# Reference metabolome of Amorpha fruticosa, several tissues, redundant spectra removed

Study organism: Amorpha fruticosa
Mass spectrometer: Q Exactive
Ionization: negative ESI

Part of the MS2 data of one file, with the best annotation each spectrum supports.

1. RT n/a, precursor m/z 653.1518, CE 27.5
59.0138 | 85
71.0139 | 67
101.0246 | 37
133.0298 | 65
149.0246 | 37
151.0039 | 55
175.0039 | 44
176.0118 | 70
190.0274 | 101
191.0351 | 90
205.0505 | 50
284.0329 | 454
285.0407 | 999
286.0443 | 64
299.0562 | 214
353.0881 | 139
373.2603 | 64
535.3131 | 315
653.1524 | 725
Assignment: Ion C32H29O15-, likely [M-H]- of C32H30O15; structure open. Class: Flavonoids. Confidence 0.97.
Peak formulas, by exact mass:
- m/z 59.0138 C2H3O2-
- m/z 71.0139 C3H3O2-
- m/z 133.0298 C8H5O2-
- m/z 190.0274 C10H6O4-•
- m/z 191.0351 C10H7O4-
- m/z 205.0505 C11H9O4-
- m/z 284.0329 C15H8O6-•
- m/z 285.0407 C15H9O6-
- m/z 299.0562 C16H11O6-
- m/z 353.0881 C16H17O9-
- m/z 653.1524 C32H29O15- (precursor)
Chance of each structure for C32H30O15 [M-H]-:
- COc1cc(C=CC(=O)OCC2OC(Oc3cc(O)c4c(=O)cc(-c5ccc(O)c(O)c5)oc4c3)C(O)C(O)C2O)cc(OC)c1O (in silico): 9%
- COc1cc(C=CC(=O)OC2C(Oc3cc(O)c4c(=O)cc(-c5ccc(O)c(O)c5)oc4c3)OC(CO)C(O)C2O)cc(OC)c1O (in silico): 4%
- other: 87%

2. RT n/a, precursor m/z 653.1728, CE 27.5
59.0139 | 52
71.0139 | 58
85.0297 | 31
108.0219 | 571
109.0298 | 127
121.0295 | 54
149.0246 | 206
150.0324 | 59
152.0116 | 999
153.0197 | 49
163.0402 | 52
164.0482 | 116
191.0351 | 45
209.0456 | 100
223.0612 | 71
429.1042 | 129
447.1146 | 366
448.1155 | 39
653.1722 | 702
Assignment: Ion C29H33O17-, likely [M-H]- of C29H34O17; structure open. Confidence 1.00.
Peak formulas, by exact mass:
- m/z 59.0139 C2H3O2-
- m/z 71.0139 C3H3O2-
- m/z 108.0219 C6H4O2-•
- m/z 109.0298 C6H5O2-
- m/z 121.0295 C7H5O2-
- m/z 149.0246 C8H5O3-
- m/z 152.0116 C7H4O4-•
- m/z 153.0197 C7H5O4-
- m/z 163.0402 C9H7O3-
- m/z 164.0482 C9H8O3-•
- m/z 191.0351 C10H7O4-
- m/z 209.0456 C10H9O5-
- m/z 223.0612 C11H11O5-
- m/z 429.1042 C18H21O12-
- m/z 447.1146 C18H23O13-
- m/z 653.1722 C29H33O17- (precursor)
Chance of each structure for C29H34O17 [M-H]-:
- COc1cc(C=CC(=O)OCC2(O)COC(OC3C(Oc4ccc(O)c(C(=O)O)c4)OC(CO)C(O)C3O)C2O)cc(OC)c1O (in silico): 15%
- other: 85%

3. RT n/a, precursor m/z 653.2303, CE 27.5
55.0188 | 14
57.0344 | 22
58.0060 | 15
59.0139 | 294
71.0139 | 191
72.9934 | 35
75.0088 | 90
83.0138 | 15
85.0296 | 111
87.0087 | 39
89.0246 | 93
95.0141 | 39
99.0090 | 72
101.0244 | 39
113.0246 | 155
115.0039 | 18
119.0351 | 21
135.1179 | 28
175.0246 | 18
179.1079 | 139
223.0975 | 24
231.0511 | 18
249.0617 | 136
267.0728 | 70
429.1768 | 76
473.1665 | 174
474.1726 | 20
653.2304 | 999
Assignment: Composition C27H41O18-; not identified further. Confidence 0.99.
Peak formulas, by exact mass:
- m/z 55.0188 C3H3O-
- m/z 57.0344 C3H5O-
- m/z 59.0139 C2H3O2-
- m/z 71.0139 C3H3O2-
- m/z 72.9934 C2HO3-
- m/z 75.0088 C2H3O3-
- m/z 83.0138 C4H3O2-
- m/z 85.0296 C4H5O2-
- m/z 87.0087 C3H3O3-
- m/z 89.0246 C3H5O3-
- m/z 95.0141 C5H3O2-
- m/z 99.0090 C4H3O3-
- m/z 101.0244 C4H5O3-
- m/z 113.0246 C5H5O3-
- m/z 115.0039 C4H3O4-
- m/z 119.0351 C4H7O4-
- m/z 135.1179 C10H15-
- m/z 175.0246 C6H7O6-
- m/z 179.1079 C11H15O2-
- m/z 223.0975 C12H15O4-
- m/z 231.0511 C9H11O7-
- m/z 249.0617 C9H13O8-
- m/z 267.0728 C9H15O9-
- m/z 429.1768 C20H29O10-
- m/z 473.1665 C21H29O12-
- m/z 653.2304 C27H41O18- (precursor)

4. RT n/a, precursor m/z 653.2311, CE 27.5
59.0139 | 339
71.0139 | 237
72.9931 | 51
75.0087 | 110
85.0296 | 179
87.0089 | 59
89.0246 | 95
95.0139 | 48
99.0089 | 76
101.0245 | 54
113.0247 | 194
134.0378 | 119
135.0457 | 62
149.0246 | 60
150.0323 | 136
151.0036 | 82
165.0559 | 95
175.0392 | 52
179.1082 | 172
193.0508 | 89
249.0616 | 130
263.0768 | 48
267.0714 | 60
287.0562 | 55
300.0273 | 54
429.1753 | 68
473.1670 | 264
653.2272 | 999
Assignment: Ion C27H41O18-, likely [M-H]- of C27H42O18; structure open. Confidence 0.95.
Peak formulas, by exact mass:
- m/z 59.0139 C2H3O2-
- m/z 71.0139 C3H3O2-
- m/z 72.9931 C2HO3-
- m/z 75.0087 C2H3O3-
- m/z 85.0296 C4H5O2-
- m/z 87.0089 C3H3O3-
- m/z 89.0246 C3H5O3-
- m/z 95.0139 C5H3O2-
- m/z 99.0089 C4H3O3-
- m/z 101.0245 C4H5O3-
- m/z 113.0247 C5H5O3-
- m/z 134.0378 C8H6O2-•
- m/z 135.0457 C8H7O2-
- m/z 149.0246 C8H5O3-
- m/z 150.0323 C8H6O3-•
- m/z 165.0559 C9H9O3-
- m/z 179.1082 C11H15O2-
- m/z 193.0508 C10H9O4-
- m/z 249.0616 C9H13O8-
- m/z 263.0768 C10H15O8-
- m/z 287.0562 C15H11O6-
- m/z 300.0273 C15H8O7-•
- m/z 473.1670 C21H29O12-
- m/z 653.2272 C27H41O18- (precursor)

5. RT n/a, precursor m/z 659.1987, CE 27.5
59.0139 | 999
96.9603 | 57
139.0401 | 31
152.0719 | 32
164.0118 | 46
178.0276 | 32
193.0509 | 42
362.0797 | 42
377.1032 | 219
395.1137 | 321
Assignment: Composition C32H35O15-; not identified further. Confidence 0.98.
Peak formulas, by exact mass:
- m/z 59.0139 C2H3O2-
- m/z 193.0509 C10H9O4-
- m/z 377.1032 C22H17O6-
- m/z 395.1137 C22H19O7-

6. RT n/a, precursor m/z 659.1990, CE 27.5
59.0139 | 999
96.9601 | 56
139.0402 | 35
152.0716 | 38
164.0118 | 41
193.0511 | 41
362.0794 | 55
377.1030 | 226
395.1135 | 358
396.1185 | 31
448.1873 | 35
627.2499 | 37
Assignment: Composition C32H35O15-; not identified further. Confidence 0.98.
Peak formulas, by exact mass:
- m/z 59.0139 C2H3O2-
- m/z 193.0511 C10H9O4-
- m/z 377.1030 C22H17O6-
- m/z 395.1135 C22H19O7-

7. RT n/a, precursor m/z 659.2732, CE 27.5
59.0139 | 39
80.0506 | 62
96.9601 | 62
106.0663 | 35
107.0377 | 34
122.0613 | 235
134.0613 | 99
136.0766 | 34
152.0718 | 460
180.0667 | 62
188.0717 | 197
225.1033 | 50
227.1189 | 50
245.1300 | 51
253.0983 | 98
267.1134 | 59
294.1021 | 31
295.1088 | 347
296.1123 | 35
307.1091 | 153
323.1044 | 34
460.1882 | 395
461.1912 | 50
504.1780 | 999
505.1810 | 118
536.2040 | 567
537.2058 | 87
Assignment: Ion C35H39N4O9-, likely [M-H]- of C35H40N4O9; structure open. Class: Tetrapyrroles and derivatives. Confidence 1.00.
Peak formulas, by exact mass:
- m/z 80.0506 C5H6N-
- m/z 122.0613 C7H8NO-
- m/z 134.0613 C8H8NO-
- m/z 152.0718 C8H10NO2-
- m/z 180.0667 C9H10NO3-
- m/z 188.0717 C11H10NO2-
- m/z 225.1033 C14H13N2O-
- m/z 227.1189 C14H15N2O-
- m/z 245.1300 C14H17N2O2-
- m/z 253.0983 C15H13N2O2-
- m/z 267.1134 C16H15N2O2-
- m/z 295.1088 C17H15N2O3-
- m/z 307.1091 C18H15N2O3-
- m/z 460.1882 C26H26N3O5-
- m/z 504.1780 C27H26N3O7-
- m/z 536.2040 C28H30N3O8-
Chance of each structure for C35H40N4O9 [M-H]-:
- C=CC1=C(C)C(C(O)c2[nH]c(C3c4[nH]c(Cc5[nH]c(C=O)c(C)c5CCO)c(C)c4C(=O)C3C(=O)OC)c(CCC(=O)O)c2C)NC1=O (in silico): 13%
- other: 87%

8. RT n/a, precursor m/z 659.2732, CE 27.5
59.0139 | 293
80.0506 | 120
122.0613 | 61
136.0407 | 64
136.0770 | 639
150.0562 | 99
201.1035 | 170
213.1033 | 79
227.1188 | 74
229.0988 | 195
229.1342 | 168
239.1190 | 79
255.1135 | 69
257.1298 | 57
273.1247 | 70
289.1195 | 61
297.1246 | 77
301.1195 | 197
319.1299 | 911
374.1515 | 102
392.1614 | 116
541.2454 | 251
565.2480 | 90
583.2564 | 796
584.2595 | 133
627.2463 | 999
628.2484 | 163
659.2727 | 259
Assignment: Ion C35H39N4O9-, likely [M-H]- of C35H40N4O9; structure open. Class: Tetrapyrroles and derivatives. Confidence 0.99.
Peak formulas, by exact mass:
- m/z 59.0139 C2H3O2-
- m/z 80.0506 C5H6N-
- m/z 122.0613 C7H8NO-
- m/z 136.0407 C7H6NO2-
- m/z 136.0770 C8H10NO-
- m/z 150.0562 C8H8NO2-
- m/z 201.1035 C12H13N2O-
- m/z 213.1033 C13H13N2O-
- m/z 227.1188 C14H15N2O-
- m/z 229.0988 C13H13N2O2-
- m/z 229.1342 C14H17N2O-
- m/z 239.1190 C15H15N2O-
- m/z 255.1135 C15H15N2O2-
- m/z 257.1298 C15H17N2O2-
- m/z 273.1247 C15H17N2O3-
- m/z 289.1195 C15H17N2O4-
- m/z 297.1246 C17H17N2O3-
- m/z 301.1195 C16H17N2O4-
- m/z 319.1299 C16H19N2O5-
- m/z 374.1515 C22H20N3O3-
- m/z 392.1614 C22H22N3O4-
- m/z 565.2480 C33H33N4O5- (loss of C2H6O4)
- m/z 583.2564 C33H35N4O6- (loss of C2H4O3)
- m/z 627.2463 C34H35N4O8- (loss of CH4O)
- m/z 659.2727 C35H39N4O9- (precursor)
Chance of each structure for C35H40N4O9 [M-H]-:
- CCc1c(Cc2[nH]c3c(c2C)C(=O)C(C(=O)OC)C3c2[nH]c(C=C3NC(=O)C(C(O)CO)=C3C)c(C)c2CCC(=O)O)[nH]c(C=O)c1C (in silico): 7%
- COC(=O)C1C(=O)c2c([nH]c(Cc3[nH]c(C=O)c(C)c3CCO)c2C)C1c1[nH]c(CC2NC(=O)C(C3CO3)=C2C)c(C)c1CCC(=O)O (in silico): 3%
- other: 90%

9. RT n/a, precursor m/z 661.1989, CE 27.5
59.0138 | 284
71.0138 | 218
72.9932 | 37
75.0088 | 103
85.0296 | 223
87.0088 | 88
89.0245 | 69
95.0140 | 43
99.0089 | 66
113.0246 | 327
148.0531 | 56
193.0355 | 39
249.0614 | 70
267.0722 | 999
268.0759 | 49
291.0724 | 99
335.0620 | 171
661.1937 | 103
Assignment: Tentative composition C28H37O18-. Confidence 0.81.
Peak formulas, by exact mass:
- m/z 59.0138 C2H3O2-
- m/z 71.0138 C3H3O2-
- m/z 75.0088 C2H3O3-
- m/z 85.0296 C4H5O2-
- m/z 87.0088 C3H3O3-
- m/z 89.0245 C3H5O3-
- m/z 95.0140 C5H3O2-
- m/z 99.0089 C4H3O3-
- m/z 113.0246 C5H5O3-
- m/z 249.0614 C9H13O8-
- m/z 267.0722 C9H15O9-
- m/z 291.0724 C11H15O9-
- m/z 335.0620 C12H15O11-
- m/z 661.1937 C28H37O18- (precursor)

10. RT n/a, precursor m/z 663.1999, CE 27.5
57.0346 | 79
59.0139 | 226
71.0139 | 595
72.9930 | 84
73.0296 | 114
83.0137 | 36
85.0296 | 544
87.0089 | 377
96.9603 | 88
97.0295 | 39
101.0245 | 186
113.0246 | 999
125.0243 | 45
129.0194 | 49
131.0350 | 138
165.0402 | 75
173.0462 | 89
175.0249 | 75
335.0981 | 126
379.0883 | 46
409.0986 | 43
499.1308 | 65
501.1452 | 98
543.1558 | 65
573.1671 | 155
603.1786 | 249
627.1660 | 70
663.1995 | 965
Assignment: Composition C24H39O21-; not identified further. Class: Organooxygen compounds. Confidence 1.00.
Peak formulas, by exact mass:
- m/z 57.0346 C3H5O-
- m/z 59.0139 C2H3O2-
- m/z 71.0139 C3H3O2-
- m/z 72.9930 C2HO3-
- m/z 73.0296 C3H5O2-
- m/z 85.0296 C4H5O2-
- m/z 87.0089 C3H3O3-
- m/z 101.0245 C4H5O3-
- m/z 113.0246 C5H5O3-
- m/z 125.0243 C6H5O3-
- m/z 129.0194 C5H5O4-
- m/z 131.0350 C5H7O4-
- m/z 165.0402 C5H9O6-
- m/z 173.0462 C7H9O5-
- m/z 175.0249 C6H7O6-
- m/z 335.0981 C13H19O10-
- m/z 379.0883 C14H19O12-
- m/z 409.0986 C15H21O13-
- m/z 499.1308 C18H27O16-
- m/z 573.1671 C21H33O18- (loss of C3H6O3)
- m/z 603.1786 C22H35O19- (loss of C2H4O2)
- m/z 663.1995 C24H39O21- (precursor)

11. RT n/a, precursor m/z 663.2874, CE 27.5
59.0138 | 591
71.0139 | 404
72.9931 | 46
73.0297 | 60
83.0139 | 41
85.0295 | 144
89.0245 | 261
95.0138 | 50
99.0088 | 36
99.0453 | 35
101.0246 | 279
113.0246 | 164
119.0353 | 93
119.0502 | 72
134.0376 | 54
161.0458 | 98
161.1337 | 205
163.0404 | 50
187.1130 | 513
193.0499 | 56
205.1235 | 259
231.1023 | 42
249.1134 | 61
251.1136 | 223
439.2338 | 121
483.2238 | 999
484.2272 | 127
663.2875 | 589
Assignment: Tentative composition C30H47O16-. Confidence 0.89.
Peak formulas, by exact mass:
- m/z 59.0138 C2H3O2-
- m/z 71.0139 C3H3O2-
- m/z 72.9931 C2HO3-
- m/z 73.0297 C3H5O2-
- m/z 83.0139 C4H3O2-
- m/z 85.0295 C4H5O2-
- m/z 89.0245 C3H5O3-
- m/z 95.0138 C5H3O2-
- m/z 101.0246 C4H5O3-
- m/z 113.0246 C5H5O3-
- m/z 119.0353 C4H7O4-
- m/z 119.0502 C8H7O-
- m/z 161.0458 C6H9O5-
- m/z 161.1337 C12H17-
- m/z 163.0404 C9H7O3-
- m/z 187.1130 C13H15O-
- m/z 205.1235 C13H17O2-
- m/z 231.1023 C14H15O3-
- m/z 249.1134 C14H17O4-
- m/z 251.1136 C10H19O7-
- m/z 439.2338 C23H35O8-
- m/z 483.2238 C24H35O10-
- m/z 663.2875 C30H47O16- (precursor)

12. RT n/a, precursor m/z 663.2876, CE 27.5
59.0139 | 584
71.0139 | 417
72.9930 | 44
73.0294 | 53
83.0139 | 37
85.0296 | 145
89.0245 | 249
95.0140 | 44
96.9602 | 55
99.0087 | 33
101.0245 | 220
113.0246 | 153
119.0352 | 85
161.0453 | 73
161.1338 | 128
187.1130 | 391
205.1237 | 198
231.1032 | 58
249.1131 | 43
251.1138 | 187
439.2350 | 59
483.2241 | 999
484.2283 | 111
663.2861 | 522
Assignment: Tentative composition C30H47O16-. Confidence 0.89.
Peak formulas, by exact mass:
- m/z 59.0139 C2H3O2-
- m/z 71.0139 C3H3O2-
- m/z 72.9930 C2HO3-
- m/z 73.0294 C3H5O2-
- m/z 85.0296 C4H5O2-
- m/z 89.0245 C3H5O3-
- m/z 95.0140 C5H3O2-
- m/z 101.0245 C4H5O3-
- m/z 113.0246 C5H5O3-
- m/z 119.0352 C4H7O4-
- m/z 161.0453 C6H9O5-
- m/z 161.1338 C12H17-
- m/z 187.1130 C13H15O-
- m/z 205.1237 C13H17O2-
- m/z 231.1032 C14H15O3-
- m/z 249.1131 C14H17O4-
- m/z 251.1138 C10H19O7-
- m/z 439.2350 C23H35O8-
- m/z 483.2241 C24H35O10-
- m/z 663.2861 C30H47O16- (precursor)

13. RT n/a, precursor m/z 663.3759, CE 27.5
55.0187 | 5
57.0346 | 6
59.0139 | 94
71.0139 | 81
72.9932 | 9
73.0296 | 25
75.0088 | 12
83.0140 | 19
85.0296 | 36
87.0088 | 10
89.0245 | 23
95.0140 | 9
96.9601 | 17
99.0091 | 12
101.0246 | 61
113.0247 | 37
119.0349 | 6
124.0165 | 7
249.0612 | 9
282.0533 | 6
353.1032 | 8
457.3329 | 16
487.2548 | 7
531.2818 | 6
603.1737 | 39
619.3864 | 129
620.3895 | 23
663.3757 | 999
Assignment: Ion C36H55O11-, likely [M-H]- of C36H56O11; structure open. Class: Prenol lipids. Confidence 1.00.
Peak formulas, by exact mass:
- m/z 57.0346 C3H5O-
- m/z 59.0139 C2H3O2-
- m/z 71.0139 C3H3O2-
- m/z 72.9932 C2HO3-
- m/z 73.0296 C3H5O2-
- m/z 75.0088 C2H3O3-
- m/z 83.0140 C4H3O2-
- m/z 85.0296 C4H5O2-
- m/z 87.0088 C3H3O3-
- m/z 89.0245 C3H5O3-
- m/z 95.0140 C5H3O2-
- m/z 99.0091 C4H3O3-
- m/z 101.0246 C4H5O3-
- m/z 113.0247 C5H5O3-
- m/z 119.0349 C4H7O4-
- m/z 249.0612 C9H13O8-
- m/z 353.1032 C20H17O6-
- m/z 457.3329 C29H45O4-
- m/z 487.2548 C24H39O10-
- m/z 531.2818 C26H43O11-
- m/z 619.3864 C35H55O9- (loss of CO2)
- m/z 663.3757 C36H55O11- (precursor)

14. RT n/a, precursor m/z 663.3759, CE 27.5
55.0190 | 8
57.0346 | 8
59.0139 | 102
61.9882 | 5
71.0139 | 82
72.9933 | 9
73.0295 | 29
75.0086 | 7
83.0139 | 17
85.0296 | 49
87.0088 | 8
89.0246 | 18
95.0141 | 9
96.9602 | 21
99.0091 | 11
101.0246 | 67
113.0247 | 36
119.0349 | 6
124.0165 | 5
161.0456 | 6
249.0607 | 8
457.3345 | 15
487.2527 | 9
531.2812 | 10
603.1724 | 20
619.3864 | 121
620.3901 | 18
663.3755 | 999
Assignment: Ion C36H55O11-, likely [M-H]- of C36H56O11; structure open. Class: Prenol lipids. Confidence 1.00.
Peak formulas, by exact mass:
- m/z 55.0190 C3H3O-
- m/z 57.0346 C3H5O-
- m/z 59.0139 C2H3O2-
- m/z 71.0139 C3H3O2-
- m/z 72.9933 C2HO3-
- m/z 73.0295 C3H5O2-
- m/z 75.0086 C2H3O3-
- m/z 83.0139 C4H3O2-
- m/z 85.0296 C4H5O2-
- m/z 87.0088 C3H3O3-
- m/z 89.0246 C3H5O3-
- m/z 95.0141 C5H3O2-
- m/z 99.0091 C4H3O3-
- m/z 101.0246 C4H5O3-
- m/z 113.0247 C5H5O3-
- m/z 119.0349 C4H7O4-
- m/z 161.0456 C6H9O5-
- m/z 531.2812 C26H43O11-
- m/z 619.3864 C35H55O9- (loss of CO2)
- m/z 663.3755 C36H55O11- (precursor)

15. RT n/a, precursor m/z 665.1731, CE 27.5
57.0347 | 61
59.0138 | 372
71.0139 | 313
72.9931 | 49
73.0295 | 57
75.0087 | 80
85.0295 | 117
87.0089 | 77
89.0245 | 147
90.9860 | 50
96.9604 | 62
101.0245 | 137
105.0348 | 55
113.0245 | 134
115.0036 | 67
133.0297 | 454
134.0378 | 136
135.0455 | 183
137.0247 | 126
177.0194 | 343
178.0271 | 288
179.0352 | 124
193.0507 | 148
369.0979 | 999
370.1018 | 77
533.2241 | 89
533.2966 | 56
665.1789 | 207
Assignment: Ion C30H33O17-, likely [M-H]- of C30H34O17; structure open. Confidence 0.96.
Peak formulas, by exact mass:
- m/z 57.0347 C3H5O-
- m/z 59.0138 C2H3O2-
- m/z 71.0139 C3H3O2-
- m/z 72.9931 C2HO3-
- m/z 73.0295 C3H5O2-
- m/z 75.0087 C2H3O3-
- m/z 85.0295 C4H5O2-
- m/z 87.0089 C3H3O3-
- m/z 89.0245 C3H5O3-
- m/z 101.0245 C4H5O3-
- m/z 105.0348 C7H5O-
- m/z 113.0245 C5H5O3-
- m/z 115.0036 C4H3O4-
- m/z 133.0297 C8H5O2-
- m/z 134.0378 C8H6O2-•
- m/z 135.0455 C8H7O2-
- m/z 137.0247 C7H5O3-
- m/z 177.0194 C9H5O4-
- m/z 178.0271 C9H6O4-•
- m/z 179.0352 C9H7O4-
- m/z 193.0507 C10H9O4-
- m/z 369.0979 C20H17O7-
- m/z 665.1789 C30H33O17- (precursor)

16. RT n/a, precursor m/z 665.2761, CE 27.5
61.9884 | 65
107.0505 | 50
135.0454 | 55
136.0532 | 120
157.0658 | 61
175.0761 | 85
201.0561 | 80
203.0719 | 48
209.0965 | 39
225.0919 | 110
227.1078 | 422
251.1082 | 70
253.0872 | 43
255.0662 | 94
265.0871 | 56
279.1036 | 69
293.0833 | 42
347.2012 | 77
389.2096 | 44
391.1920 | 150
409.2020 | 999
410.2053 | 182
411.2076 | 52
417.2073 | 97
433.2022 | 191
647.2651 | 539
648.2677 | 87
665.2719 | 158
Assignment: Ion C40H41O9-, likely [M-H]- of C40H42O9; structure open. Confidence 0.95.
Peak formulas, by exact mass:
- m/z 107.0505 C7H7O-
- m/z 135.0454 C8H7O2-
- m/z 136.0532 C8H8O2-•
- m/z 157.0658 C11H9O-
- m/z 175.0761 C11H11O2-
- m/z 201.0561 C12H9O3-
- m/z 203.0719 C12H11O3-
- m/z 225.0919 C15H13O2-
- m/z 227.1078 C15H15O2-
- m/z 251.1082 C17H15O2-
- m/z 253.0872 C16H13O3-
- m/z 255.0662 C15H11O4-
- m/z 265.0871 C17H13O3-
- m/z 279.1036 C18H15O3-
- m/z 293.0833 C18H13O4-
- m/z 347.2012 C24H27O2-
- m/z 391.1920 C25H27O4-
- m/z 409.2020 C25H29O5-
- m/z 417.2073 C27H29O4-
- m/z 433.2022 C27H29O5-
- m/z 647.2651 C40H39O8- (loss of H2O)
- m/z 665.2719 C40H41O9- (precursor)

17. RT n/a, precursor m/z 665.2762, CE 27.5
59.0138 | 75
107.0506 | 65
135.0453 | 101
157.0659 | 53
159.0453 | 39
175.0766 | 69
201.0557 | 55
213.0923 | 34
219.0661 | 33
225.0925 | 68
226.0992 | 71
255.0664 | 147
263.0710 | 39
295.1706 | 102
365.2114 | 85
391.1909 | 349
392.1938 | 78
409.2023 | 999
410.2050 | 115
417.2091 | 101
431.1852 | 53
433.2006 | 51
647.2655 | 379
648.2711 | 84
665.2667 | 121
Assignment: Ion C40H41O9-, likely [M-H]- of C40H42O9; structure open. Confidence 0.95.
Peak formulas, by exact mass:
- m/z 59.0138 C2H3O2-
- m/z 107.0506 C7H7O-
- m/z 135.0453 C8H7O2-
- m/z 157.0659 C11H9O-
- m/z 175.0766 C11H11O2-
- m/z 201.0557 C12H9O3-
- m/z 225.0925 C15H13O2-
- m/z 255.0664 C15H11O4-
- m/z 295.1706 C20H23O2-
- m/z 391.1909 C25H27O4-
- m/z 409.2023 C25H29O5-
- m/z 647.2655 C40H39O8- (loss of H2O)

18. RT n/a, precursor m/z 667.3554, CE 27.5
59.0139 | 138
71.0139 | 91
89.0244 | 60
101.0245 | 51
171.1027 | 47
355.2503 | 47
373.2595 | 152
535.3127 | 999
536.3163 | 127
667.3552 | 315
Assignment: Ion C31H55O15-, likely [M-H]- of C31H56O15; structure open. Confidence 0.94.
Peak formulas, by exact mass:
- m/z 59.0139 C2H3O2-
- m/z 71.0139 C3H3O2-
- m/z 89.0244 C3H5O3-
- m/z 101.0245 C4H5O3-
- m/z 171.1027 C9H15O3-
- m/z 355.2503 C20H35O5-
- m/z 373.2595 C20H37O6-
- m/z 535.3127 C26H47O11-
- m/z 667.3552 C31H55O15- (precursor)

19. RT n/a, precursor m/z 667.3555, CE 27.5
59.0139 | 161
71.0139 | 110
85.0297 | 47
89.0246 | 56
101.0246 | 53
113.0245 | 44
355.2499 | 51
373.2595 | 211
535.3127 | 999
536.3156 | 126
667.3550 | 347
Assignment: Composition C31H55O15-; not identified further. Confidence 0.94.
Peak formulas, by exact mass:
- m/z 59.0139 C2H3O2-
- m/z 71.0139 C3H3O2-
- m/z 85.0297 C4H5O2-
- m/z 89.0246 C3H5O3-
- m/z 101.0246 C4H5O3-
- m/z 113.0245 C5H5O3-
- m/z 355.2499 C20H35O5-
- m/z 373.2595 C20H37O6-
- m/z 535.3127 C26H47O11-
- m/z 667.3550 C31H55O15- (precursor)

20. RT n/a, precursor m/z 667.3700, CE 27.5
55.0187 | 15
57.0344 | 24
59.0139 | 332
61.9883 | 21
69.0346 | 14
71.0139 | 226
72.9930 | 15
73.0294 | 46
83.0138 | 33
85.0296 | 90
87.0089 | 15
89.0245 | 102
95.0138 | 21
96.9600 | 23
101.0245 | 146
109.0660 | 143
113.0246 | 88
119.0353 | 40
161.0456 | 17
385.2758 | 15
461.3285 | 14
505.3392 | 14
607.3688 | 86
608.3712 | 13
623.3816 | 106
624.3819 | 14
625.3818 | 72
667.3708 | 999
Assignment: Ion C35H55O12-, likely [M-H]- of C35H56O12; structure open. Confidence 0.92.
Peak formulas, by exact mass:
- m/z 55.0187 C3H3O-
- m/z 57.0344 C3H5O-
- m/z 59.0139 C2H3O2-
- m/z 69.0346 C4H5O-
- m/z 71.0139 C3H3O2-
- m/z 72.9930 C2HO3-
- m/z 73.0294 C3H5O2-
- m/z 83.0138 C4H3O2-
- m/z 85.0296 C4H5O2-
- m/z 87.0089 C3H3O3-
- m/z 89.0245 C3H5O3-
- m/z 95.0138 C5H3O2-
- m/z 101.0245 C4H5O3-
- m/z 109.0660 C7H9O-
- m/z 113.0246 C5H5O3-
- m/z 119.0353 C4H7O4-
- m/z 161.0456 C6H9O5-
- m/z 385.2758 C25H37O3-
- m/z 461.3285 C28H45O5-
- m/z 505.3392 C26H49O9-
- m/z 623.3816 C34H55O10- (loss of CO2)
- m/z 667.3708 C35H55O12- (precursor)
